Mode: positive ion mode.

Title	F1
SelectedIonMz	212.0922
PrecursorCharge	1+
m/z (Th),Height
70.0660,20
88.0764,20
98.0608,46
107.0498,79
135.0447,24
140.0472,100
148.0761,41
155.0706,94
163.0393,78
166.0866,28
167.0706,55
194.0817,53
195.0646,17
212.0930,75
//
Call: C10H14NO4+; most likely C10H13NO4 as [M+H]+. No structure assigned. Confidence 0.75. RT = 5.6 min.
Possible structures for C10H13NO4 [M+H]+ (probability): 2-amino-1-(4-hydroxy-3,5-dimethoxyphenyl)ethanone, COc1cc(C(=O)CN)cc(OC)c1O (0.13); not listed (0.87)
Assigned peaks: 212.0930 C10H14NO4+ (precursor); 194.0817 C10H12NO3+ (loss of H2O); 167.0706 C9H11O3+ (loss of CH3NO); 166.0866 C9H12NO2+ (loss of CH2O2); 163.0393 C9H7O3+ (loss of CH7NO); 155.0706 C8H11O3+ (loss of C2H3NO); 148.0761 C9H10NO+ (loss of CH2O2 + H2O); 140.0472 C7H8O3+•; 135.0447 C8H7O2+ (loss of C2H7NO2); 107.0498 C7H7O+; 98.0608 C5H8NO+; 88.0764 C4H10NO+; 70.0660 C4H8N+

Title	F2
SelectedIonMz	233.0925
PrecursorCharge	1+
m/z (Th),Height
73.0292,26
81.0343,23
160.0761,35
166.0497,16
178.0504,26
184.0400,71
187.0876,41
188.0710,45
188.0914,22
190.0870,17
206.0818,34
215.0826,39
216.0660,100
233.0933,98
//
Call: Composition C12H13N2O3+; not identified further. Confidence 0.99. RT = 5.6 min.
Assigned peaks: 233.0933 C12H13N2O3+ (precursor); 216.0660 C12H10NO3+ (loss of NH3); 215.0826 C12H11N2O2+ (loss of H2O); 206.0818 C11H12NO3+ (loss of HCN); 190.0870 C11H12NO2+ (loss of HNCO); 188.0710 C11H10NO2+ (loss of CH3NO); 187.0876 C11H11N2O+ (loss of CH2O2); 184.0400 C11H6NO2+ (loss of CH7NO); 178.0504 C9H8NO3+ (loss of C3H5N); 166.0497 C8H8NO3+ (loss of C4H5N); 160.0761 C10H10NO+ (loss of C2H3NO2); 81.0343 C5H5O+; 73.0292 C3H5O2+

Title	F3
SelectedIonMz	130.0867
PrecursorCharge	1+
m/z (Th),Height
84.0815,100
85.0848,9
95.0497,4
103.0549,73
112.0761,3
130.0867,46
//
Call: C6H12NO2+; most likely C6H11NO2 as [M+H]+. No structure assigned. Confidence 0.91. RT = 5.8 min.
Assigned peaks: 130.0867 C6H12NO2+ (precursor); 84.0815 C5H10N+ (loss of CH2O2)

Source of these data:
Source: Cyrtopodium glutiniferum
Mass spectrometer: Q Exactive Plus
Preparation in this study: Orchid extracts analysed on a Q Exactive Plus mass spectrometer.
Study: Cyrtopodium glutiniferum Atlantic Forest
